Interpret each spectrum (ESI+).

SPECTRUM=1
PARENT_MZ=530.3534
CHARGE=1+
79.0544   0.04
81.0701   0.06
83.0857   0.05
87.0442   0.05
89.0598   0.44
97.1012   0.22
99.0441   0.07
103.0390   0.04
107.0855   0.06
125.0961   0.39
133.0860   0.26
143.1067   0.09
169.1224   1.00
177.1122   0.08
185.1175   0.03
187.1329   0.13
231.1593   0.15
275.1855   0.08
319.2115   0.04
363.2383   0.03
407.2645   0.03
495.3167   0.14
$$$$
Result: Likely formula C24H48O11 ([M+NH4]+, ion C24H52NO11+). Observed at 6.4 min.
Peak assignments: 81.0701 C6H9+ | 83.0857 C6H11+ | 87.0442 C4H7O2+ | 89.0598 C4H9O2+ | 97.1012 C7H13+ | 99.0441 C5H7O2+ | 107.0855 C8H11+ | 125.0961 C8H13O+ | 133.0860 C6H13O3+ | 143.1067 C8H15O2+ | 169.1224 C10H17O2+ | 177.1122 C8H17O4+ | 187.1329 C10H19O3+ | 231.1593 C12H23O4+ | 275.1855 C14H27O5+ | 495.3167 C24H47O10+ (H2O + NH3 lost)

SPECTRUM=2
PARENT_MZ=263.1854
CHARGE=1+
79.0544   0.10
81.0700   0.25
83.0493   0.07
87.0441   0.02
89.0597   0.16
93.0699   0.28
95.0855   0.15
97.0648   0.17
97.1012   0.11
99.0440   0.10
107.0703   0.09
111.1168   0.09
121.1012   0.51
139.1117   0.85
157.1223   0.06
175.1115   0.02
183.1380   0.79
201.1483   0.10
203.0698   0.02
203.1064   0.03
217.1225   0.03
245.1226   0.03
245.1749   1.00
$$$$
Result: Likely formula C13H26O5 ([M+H]+, ion C13H27O5+). Observed at 6.3 min.
Peak assignments: 79.0544 C6H7+ | 81.0700 C6H9+ | 83.0493 C5H7O+ | 89.0597 C4H9O2+ | 93.0699 C7H9+ | 95.0855 C7H11+ | 97.0648 C6H9O+ | 97.1012 C7H13+ | 99.0440 C5H7O2+ | 107.0703 C4H11O3+ | 111.1168 C8H15+ | 121.1012 C9H13+ | 139.1117 C9H15O+ | 157.1223 C9H17O2+ | 183.1380 C11H19O2+ (C2H8O3 lost) | 201.1483 C11H21O3+ (C2H6O2 lost) | 245.1749 C13H25O4+ (H2O lost)
Chance of each structure for C13H26O5 [M+H]+: O=C(CCCCCCCCO)OCCOCCO (in silico), p=13% | something else, p=87%

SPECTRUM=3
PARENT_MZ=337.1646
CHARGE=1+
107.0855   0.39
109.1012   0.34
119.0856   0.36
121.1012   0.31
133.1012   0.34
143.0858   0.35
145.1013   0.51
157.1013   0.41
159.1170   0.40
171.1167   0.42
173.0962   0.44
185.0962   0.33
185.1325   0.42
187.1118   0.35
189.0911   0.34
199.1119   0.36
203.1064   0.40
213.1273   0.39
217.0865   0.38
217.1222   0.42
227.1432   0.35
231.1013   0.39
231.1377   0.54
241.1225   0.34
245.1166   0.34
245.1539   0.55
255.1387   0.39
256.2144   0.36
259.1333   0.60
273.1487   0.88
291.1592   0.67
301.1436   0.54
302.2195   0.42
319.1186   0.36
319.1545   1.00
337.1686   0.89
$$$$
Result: Not annotated. Observed at 6.1 min.

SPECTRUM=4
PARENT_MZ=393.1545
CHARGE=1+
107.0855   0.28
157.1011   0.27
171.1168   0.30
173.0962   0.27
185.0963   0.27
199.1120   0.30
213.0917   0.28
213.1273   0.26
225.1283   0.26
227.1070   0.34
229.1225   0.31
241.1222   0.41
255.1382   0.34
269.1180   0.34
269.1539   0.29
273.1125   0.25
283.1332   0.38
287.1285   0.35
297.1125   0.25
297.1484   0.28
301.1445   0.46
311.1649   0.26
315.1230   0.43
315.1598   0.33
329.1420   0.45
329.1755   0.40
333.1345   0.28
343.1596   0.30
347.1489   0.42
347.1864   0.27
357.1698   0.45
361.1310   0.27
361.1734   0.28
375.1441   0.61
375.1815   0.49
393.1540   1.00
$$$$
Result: The ion is C20H25O8+. Observed at 6.1 min.
Peak assignments: 107.0855 C8H11+ | 157.1011 C12H13+ | 171.1168 C13H15+ | 173.0962 C12H13O+ | 185.0963 C13H13O+ | 199.1120 C14H15O+ | 213.0917 C14H13O2+ | 213.1273 C15H17O+ | 225.1283 C16H17O+ | 227.1070 C15H15O2+ | 229.1225 C15H17O2+ | 241.1222 C16H17O2+ | 255.1382 C17H19O2+ | 269.1180 C17H17O3+ | 269.1539 C18H21O2+ | 273.1125 C16H17O4+ | 283.1332 C18H19O3+ | 287.1285 C17H19O4+ | 297.1125 C18H17O4+ (C2H8O4 lost) | 297.1484 C19H21O3+ (CH4O5 lost) | 301.1445 C18H21O4+ (C2H4O4 lost) | 315.1230 C18H19O5+ (C2H6O3 lost) | 315.1598 C19H23O4+ (CH2O4 lost) | 333.1345 C18H21O6+ (C2H4O2 lost) | 347.1489 C19H23O6+ (CH2O2 lost) | 375.1441 C20H23O7+ (H2O lost) | 393.1540 C20H25O8+ precursor

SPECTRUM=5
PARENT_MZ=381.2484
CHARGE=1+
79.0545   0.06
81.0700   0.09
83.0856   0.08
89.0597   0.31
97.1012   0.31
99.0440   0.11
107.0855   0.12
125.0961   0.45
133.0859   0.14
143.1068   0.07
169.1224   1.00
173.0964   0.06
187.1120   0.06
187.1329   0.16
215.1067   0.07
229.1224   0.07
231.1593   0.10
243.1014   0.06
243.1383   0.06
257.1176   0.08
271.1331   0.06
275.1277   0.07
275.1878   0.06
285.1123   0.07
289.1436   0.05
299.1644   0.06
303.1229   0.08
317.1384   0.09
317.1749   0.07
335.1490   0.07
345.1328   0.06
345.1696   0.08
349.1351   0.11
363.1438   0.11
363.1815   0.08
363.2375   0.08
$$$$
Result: Likely formula C18H36O8 ([M+H]+, ion C18H37O8+). Observed at 6.1 min.
Peak assignments: 79.0545 C6H7+ | 81.0700 C6H9+ | 83.0856 C6H11+ | 89.0597 C4H9O2+ | 97.1012 C7H13+ | 99.0440 C5H7O2+ | 107.0855 C8H11+ | 125.0961 C8H13O+ | 133.0859 C6H13O3+ | 143.1068 C8H15O2+ | 169.1224 C10H17O2+ | 173.0964 C12H13O+ | 187.1120 C13H15O+ | 187.1329 C10H19O3+ | 231.1593 C12H23O4+ | 363.2375 C18H35O7+ (H2O lost)

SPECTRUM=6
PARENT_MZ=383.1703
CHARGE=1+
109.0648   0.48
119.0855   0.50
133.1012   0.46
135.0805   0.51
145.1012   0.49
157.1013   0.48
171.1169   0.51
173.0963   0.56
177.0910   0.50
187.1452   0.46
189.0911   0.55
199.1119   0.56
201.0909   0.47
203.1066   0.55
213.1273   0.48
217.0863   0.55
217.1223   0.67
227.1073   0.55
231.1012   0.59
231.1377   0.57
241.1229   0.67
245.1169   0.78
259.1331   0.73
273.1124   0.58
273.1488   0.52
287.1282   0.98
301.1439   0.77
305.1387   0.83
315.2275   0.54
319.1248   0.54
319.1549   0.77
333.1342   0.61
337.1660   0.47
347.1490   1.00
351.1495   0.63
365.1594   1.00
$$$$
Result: Likely formula C19H26O8 ([M+H]+, ion C19H27O8+). Observed at 6.0 min.
Peak assignments: 109.0648 C7H9O+ | 119.0855 C9H11+ | 133.1012 C10H13+ | 135.0805 C9H11O+ | 145.1012 C11H13+ | 157.1013 C12H13+ | 171.1169 C13H15+ | 173.0963 C12H13O+ | 177.0910 C11H13O2+ | 189.0911 C12H13O2+ | 199.1119 C14H15O+ | 201.0909 C13H13O2+ | 203.1066 C13H15O2+ | 213.1273 C15H17O+ | 217.0863 C13H13O3+ | 217.1223 C14H17O2+ | 231.1012 C14H15O3+ | 231.1377 C15H19O2+ | 241.1229 C16H17O2+ | 245.1169 C15H17O3+ | 259.1331 C16H19O3+ | 273.1124 C16H17O4+ | 273.1488 C17H21O3+ | 287.1282 C17H19O4+ (C2H8O4 lost) | 301.1439 C18H21O4+ (CH6O4 lost) | 305.1387 C17H21O5+ (C2H6O3 lost) | 319.1549 C18H23O5+ (CH2O2 + H2O lost) | 333.1342 C18H21O6+ (CH6O2 lost) | 347.1490 C19H23O6+ (2 H2O lost) | 365.1594 C19H25O7+ (H2O lost)

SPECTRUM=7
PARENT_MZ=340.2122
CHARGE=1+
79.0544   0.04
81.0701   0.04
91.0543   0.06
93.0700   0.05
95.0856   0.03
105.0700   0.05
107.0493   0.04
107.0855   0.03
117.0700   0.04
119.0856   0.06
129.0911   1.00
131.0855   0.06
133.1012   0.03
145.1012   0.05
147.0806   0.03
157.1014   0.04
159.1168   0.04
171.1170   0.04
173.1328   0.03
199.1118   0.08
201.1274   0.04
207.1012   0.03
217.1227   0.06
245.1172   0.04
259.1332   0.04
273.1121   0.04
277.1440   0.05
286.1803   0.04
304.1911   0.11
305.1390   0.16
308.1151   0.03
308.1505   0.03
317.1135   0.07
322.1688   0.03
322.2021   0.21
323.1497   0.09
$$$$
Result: The ion is C18H30NO5+. Observed at 6.2 min.
Peak assignments: 81.0701 C6H9+ | 91.0543 C7H7+ | 93.0700 C7H9+ | 105.0700 C8H9+ | 119.0856 C9H11+ | 129.0911 C7H13O2+ | 131.0855 C10H11+ | 145.1012 C11H13+ | 245.1172 C15H17O3+ (C3H13NO2 lost) | 259.1332 C16H19O3+ (C2H11NO2 lost) | 277.1440 C16H21O4+ (C2H9NO lost) | 286.1803 C18H24NO2+ (3 H2O lost) | 304.1911 C18H26NO3+ (2 H2O lost) | 322.2021 C18H28NO4+ (H2O lost)

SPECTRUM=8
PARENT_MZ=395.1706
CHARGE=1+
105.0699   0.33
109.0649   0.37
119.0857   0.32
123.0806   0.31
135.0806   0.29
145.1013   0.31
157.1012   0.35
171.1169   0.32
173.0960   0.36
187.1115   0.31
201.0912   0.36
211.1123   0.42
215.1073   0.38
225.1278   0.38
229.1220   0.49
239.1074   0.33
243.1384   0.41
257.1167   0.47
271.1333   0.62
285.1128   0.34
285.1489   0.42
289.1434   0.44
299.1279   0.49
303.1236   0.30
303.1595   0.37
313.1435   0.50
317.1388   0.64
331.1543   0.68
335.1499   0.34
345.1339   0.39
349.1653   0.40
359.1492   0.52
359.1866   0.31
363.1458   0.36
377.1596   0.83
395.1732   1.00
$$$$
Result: No annotation. Observed at 6.3 min.

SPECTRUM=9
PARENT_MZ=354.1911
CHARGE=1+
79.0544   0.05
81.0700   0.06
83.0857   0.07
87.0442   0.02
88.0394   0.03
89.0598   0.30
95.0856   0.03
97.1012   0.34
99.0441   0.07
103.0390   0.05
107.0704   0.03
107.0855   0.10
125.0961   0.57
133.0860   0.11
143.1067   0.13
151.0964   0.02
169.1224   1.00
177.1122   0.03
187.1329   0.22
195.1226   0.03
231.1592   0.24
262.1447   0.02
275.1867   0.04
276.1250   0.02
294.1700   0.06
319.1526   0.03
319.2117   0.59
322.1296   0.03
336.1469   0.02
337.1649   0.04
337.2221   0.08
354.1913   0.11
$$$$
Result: The ion is C18H28NO6+. Observed at 5.9 min.
Peak assignments: 79.0544 C6H7+ | 81.0700 C6H9+ | 83.0857 C6H11+ | 89.0598 C4H9O2+ | 97.1012 C7H13+ | 99.0441 C5H7O2+ | 103.0390 C4H7O3+ | 107.0855 C8H11+ | 125.0961 C8H13O+ | 133.0860 C6H13O3+ | 143.1067 C8H15O2+ | 169.1224 C10H17O2+ | 187.1329 C10H19O3+ | 231.1592 C12H23O4+ | 294.1700 C16H24NO4+ (C2H4O2 lost) | 354.1913 C18H28NO6+ precursor

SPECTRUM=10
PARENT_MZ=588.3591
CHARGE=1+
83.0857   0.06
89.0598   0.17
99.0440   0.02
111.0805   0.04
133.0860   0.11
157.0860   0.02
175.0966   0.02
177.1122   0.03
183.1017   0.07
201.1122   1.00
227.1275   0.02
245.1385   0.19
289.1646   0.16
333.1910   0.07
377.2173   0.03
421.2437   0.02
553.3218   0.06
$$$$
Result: Likely formula C26H50O13 ([M+NH4]+, ion C26H54NO13+). Observed at 6.2 min.
Peak assignments: 83.0857 C6H11+ | 89.0598 C4H9O2+ | 133.0860 C6H13O3+ | 183.1017 C10H15O3+ | 201.1122 C10H17O4+ | 245.1385 C12H21O5+ | 289.1646 C14H25O6+ | 553.3218 C26H49O12+ (H2O + NH3 lost)
Chance of each structure for C26H50O13 [M+NH4]+: O=C(CCCCCCC(=O)OCCOCCOCCOCCOCCO)OCCOCCOCCOCCO (in silico), p=19% | something else, p=81%

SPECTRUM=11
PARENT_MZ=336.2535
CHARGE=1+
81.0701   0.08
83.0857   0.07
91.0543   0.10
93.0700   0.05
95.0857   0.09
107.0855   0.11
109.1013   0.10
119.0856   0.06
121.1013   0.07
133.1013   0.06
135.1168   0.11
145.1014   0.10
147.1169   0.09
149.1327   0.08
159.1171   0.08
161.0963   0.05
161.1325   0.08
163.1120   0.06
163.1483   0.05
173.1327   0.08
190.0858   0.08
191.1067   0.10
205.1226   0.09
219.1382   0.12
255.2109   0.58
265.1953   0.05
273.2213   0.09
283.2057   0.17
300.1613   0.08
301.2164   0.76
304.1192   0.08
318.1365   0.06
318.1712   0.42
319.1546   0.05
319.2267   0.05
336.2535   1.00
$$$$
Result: The ion is C20H34NO3+. Observed at 6.0 min.
Peak assignments: 81.0701 C6H9+ | 83.0857 C6H11+ | 91.0543 C7H7+ | 93.0700 C7H9+ | 95.0857 C7H11+ | 107.0855 C8H11+ | 109.1013 C8H13+ | 119.0856 C9H11+ | 121.1013 C9H13+ | 133.1013 C10H13+ | 135.1168 C10H15+ | 145.1014 C11H13+ | 147.1169 C11H15+ | 149.1327 C11H17+ | 159.1171 C12H15+ | 161.0963 C11H13O+ | 161.1325 C12H17+ | 163.1120 C11H15O+ | 163.1483 C12H19+ | 173.1327 C13H17+ | 191.1067 C12H15O2+ | 205.1226 C13H17O2+ | 219.1382 C14H19O2+ | 255.2109 C19H27+ (CH7NO3 lost) | 265.1953 C20H25+ (H9NO3 lost) | 273.2213 C19H29O+ (CH5NO2 lost) | 283.2057 C20H27O+ (2 H2O + NH3 lost) | 301.2164 C20H29O2+ (H2O + NH3 lost) | 319.2267 C20H31O3+ (NH3 lost) | 336.2535 C20H34NO3+ precursor

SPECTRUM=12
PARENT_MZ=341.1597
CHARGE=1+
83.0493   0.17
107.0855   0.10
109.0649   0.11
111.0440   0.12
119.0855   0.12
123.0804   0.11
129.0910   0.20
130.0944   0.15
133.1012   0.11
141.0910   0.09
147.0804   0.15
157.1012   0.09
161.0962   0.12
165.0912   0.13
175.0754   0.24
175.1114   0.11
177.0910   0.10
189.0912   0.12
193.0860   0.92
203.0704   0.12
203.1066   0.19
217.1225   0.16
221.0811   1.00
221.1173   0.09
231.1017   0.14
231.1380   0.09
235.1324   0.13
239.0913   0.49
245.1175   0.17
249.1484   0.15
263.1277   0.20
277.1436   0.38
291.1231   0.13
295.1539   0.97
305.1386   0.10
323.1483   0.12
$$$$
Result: Likely formula C17H24O7 ([M+H]+, ion C17H25O7+). Observed at 6.4 min.
Peak assignments: 83.0493 C5H7O+ | 107.0855 C8H11+ | 109.0649 C7H9O+ | 111.0440 C6H7O2+ | 119.0855 C9H11+ | 123.0804 C8H11O+ | 129.0910 C7H13O2+ | 133.1012 C10H13+ | 141.0910 C8H13O2+ | 147.0804 C10H11O+ | 157.1012 C12H13+ | 161.0962 C11H13O+ | 165.0912 C10H13O2+ | 175.0754 C11H11O2+ | 175.1114 C12H15O+ | 177.0910 C11H13O2+ | 189.0912 C12H13O2+ | 193.0860 C11H13O3+ | 203.1066 C13H15O2+ | 217.1225 C14H17O2+ | 221.0811 C12H13O4+ | 221.1173 C13H17O3+ | 231.1017 C14H15O3+ | 231.1380 C15H19O2+ | 235.1324 C14H19O3+ | 239.0913 C12H15O5+ | 245.1175 C15H17O3+ (C2H8O4 lost) | 249.1484 C15H21O3+ (C2H4O4 lost) | 263.1277 C15H19O4+ (C2H6O3 lost) | 277.1436 C16H21O4+ (CH2O2 + H2O lost) | 291.1231 C16H19O5+ (CH6O2 lost) | 295.1539 C16H23O5+ (CH2O2 lost) | 305.1386 C17H21O5+ (2 H2O lost) | 323.1483 C17H23O6+ (H2O lost)

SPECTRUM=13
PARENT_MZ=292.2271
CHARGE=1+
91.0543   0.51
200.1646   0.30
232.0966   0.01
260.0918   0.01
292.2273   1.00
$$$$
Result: Likely formula C18H30NO2 ([M]+, ion C18H30NO2+). Observed at 6.4 min.
Peak assignments: 91.0543 C7H7+ | 200.1646 C11H22NO2+ (C7H8 lost) | 292.2273 C18H30NO2+ precursor
Chance of each structure for C18H30NO2 [M]+: C[N+](C)(CCCCCCCCC(=O)O)Cc1ccccc1 (in silico), p=13% | something else, p=87%

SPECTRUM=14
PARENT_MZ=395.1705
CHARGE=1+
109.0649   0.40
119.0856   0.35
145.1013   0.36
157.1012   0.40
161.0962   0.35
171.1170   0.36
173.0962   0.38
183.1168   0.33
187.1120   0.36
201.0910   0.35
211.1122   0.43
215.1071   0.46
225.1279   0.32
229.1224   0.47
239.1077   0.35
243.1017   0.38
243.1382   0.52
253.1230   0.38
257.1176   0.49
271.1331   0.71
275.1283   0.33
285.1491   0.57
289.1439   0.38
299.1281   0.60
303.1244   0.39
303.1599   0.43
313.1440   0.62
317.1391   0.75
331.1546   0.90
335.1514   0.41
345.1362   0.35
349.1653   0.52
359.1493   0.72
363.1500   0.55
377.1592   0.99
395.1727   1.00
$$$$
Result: No annotation. Observed at 6.0 min.

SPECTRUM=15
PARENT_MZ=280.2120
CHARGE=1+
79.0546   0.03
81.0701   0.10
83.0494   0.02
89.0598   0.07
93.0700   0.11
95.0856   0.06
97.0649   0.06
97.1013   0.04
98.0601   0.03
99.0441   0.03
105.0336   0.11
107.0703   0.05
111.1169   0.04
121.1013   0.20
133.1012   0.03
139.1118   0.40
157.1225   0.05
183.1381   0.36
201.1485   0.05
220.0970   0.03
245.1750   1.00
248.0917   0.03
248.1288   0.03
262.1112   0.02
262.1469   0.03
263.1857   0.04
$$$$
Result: Likely formula C13H26O5 ([M+NH4]+, ion C13H30NO5+). Observed at 6.3 min.
Peak assignments: 81.0701 C6H9+ | 89.0598 C4H9O2+ | 93.0700 C7H9+ | 95.0856 C7H11+ | 97.0649 C6H9O+ | 97.1013 C7H13+ | 105.0336 C7H5O+ | 107.0703 C4H11O3+ | 121.1013 C9H13+ | 139.1118 C9H15O+ | 183.1381 C11H19O2+ (C2H11NO3 lost) | 201.1485 C11H21O3+ (C2H9NO2 lost) | 245.1750 C13H25O4+ (H2O + NH3 lost)
Chance of each structure for C13H26O5 [M+NH4]+: O=C(CCCCCCCCO)OCCOCCO (in silico), p=14% | something else, p=86%

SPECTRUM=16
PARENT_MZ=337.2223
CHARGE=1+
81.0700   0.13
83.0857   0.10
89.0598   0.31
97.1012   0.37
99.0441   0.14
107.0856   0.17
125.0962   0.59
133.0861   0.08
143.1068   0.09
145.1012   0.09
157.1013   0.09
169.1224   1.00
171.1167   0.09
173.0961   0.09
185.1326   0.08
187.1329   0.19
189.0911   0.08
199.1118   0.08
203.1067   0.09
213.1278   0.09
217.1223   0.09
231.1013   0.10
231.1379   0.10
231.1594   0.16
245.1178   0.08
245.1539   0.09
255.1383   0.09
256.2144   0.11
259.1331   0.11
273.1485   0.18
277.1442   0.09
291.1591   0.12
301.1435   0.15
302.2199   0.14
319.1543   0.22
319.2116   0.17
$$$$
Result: Likely formula C16H32O7 ([M+H]+, ion C16H33O7+). Observed at 5.9 min.
Peak assignments: 81.0700 C6H9+ | 83.0857 C6H11+ | 89.0598 C4H9O2+ | 97.1012 C7H13+ | 99.0441 C5H7O2+ | 107.0856 C8H11+ | 125.0962 C8H13O+ | 133.0861 C6H13O3+ | 143.1068 C8H15O2+ | 145.1012 C11H13+ | 157.1013 C12H13+ | 169.1224 C10H17O2+ | 171.1167 C13H15+ | 173.0961 C12H13O+ | 185.1326 C14H17+ | 187.1329 C10H19O3+ | 231.1594 C12H23O4+ | 319.2116 C16H31O6+ (H2O lost)

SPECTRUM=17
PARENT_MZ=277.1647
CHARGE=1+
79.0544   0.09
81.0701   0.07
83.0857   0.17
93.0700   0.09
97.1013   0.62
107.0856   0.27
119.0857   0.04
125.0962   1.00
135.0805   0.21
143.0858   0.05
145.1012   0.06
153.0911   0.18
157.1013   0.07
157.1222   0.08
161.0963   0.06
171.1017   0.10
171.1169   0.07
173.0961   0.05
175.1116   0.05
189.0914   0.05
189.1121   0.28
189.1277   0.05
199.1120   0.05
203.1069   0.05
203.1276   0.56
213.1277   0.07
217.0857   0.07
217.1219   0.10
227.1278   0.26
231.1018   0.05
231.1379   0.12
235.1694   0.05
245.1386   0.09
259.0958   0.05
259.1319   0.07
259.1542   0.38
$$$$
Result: Likely formula C13H24O6 ([M+H]+, ion C13H25O6+). Observed at 6.5 min.
Peak assignments: 79.0544 C6H7+ | 81.0701 C6H9+ | 83.0857 C6H11+ | 93.0700 C7H9+ | 97.1013 C7H13+ | 107.0856 C8H11+ | 119.0857 C9H11+ | 125.0962 C8H13O+ | 135.0805 C9H11O+ | 143.0858 C11H11+ | 145.1012 C11H13+ | 157.1013 C12H13+ | 157.1222 C9H17O2+ | 161.0963 C11H13O+ | 171.1017 C9H15O3+ | 173.0961 C12H13O+ | 175.1116 C12H15O+ | 189.0914 C12H13O2+ (CH12O4 lost) | 189.1121 C9H17O4+ (C4H8O2 lost) | 203.1276 C10H19O4+ (C3H6O2 lost) | 227.1278 C12H19O4+ (CH6O2 lost) | 245.1386 C12H21O5+ (CH4O lost) | 259.1542 C13H23O5+ (H2O lost)
Chance of each structure for C13H24O6 [M+H]+: 9-O-(2,3-dihydroxypropyl) 1-O-methyl nonanedioate, COC(=O)CCCCCCCC(=O)OCC(O)CO (in silico), p=7% | something else, p=93%

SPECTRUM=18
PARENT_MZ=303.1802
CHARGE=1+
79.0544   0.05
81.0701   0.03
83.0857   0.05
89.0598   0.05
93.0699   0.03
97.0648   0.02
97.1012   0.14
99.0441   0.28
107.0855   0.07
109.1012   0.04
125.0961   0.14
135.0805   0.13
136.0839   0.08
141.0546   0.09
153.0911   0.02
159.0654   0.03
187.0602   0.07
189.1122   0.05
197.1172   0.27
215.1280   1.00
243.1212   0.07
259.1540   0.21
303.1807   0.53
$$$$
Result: Likely formula C15H26O6 ([M+H]+, ion C15H27O6+). Observed at 6.0 min.
Peak assignments: 79.0544 C6H7+ | 83.0857 C6H11+ | 89.0598 C4H9O2+ | 97.1012 C7H13+ | 99.0441 C5H7O2+ | 107.0855 C8H11+ | 125.0961 C8H13O+ | 135.0805 C9H11O+ | 141.0546 C7H9O3+ | 187.0602 C8H11O5+ | 189.1122 C9H17O4+ | 197.1172 C11H17O3+ | 215.1280 C11H19O4+ (C4H8O2 lost) | 259.1540 C13H23O5+ (C2H4O lost) | 303.1807 C15H27O6+ precursor
Chance of each structure for C15H26O6 [M+H]+: O=C1CCCCCCCC(=O)OCCOCCOCCO1 (in silico), p=17% | something else, p=83%

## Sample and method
Source given for the study: environmental samples
MS platform: Q Exactive
Run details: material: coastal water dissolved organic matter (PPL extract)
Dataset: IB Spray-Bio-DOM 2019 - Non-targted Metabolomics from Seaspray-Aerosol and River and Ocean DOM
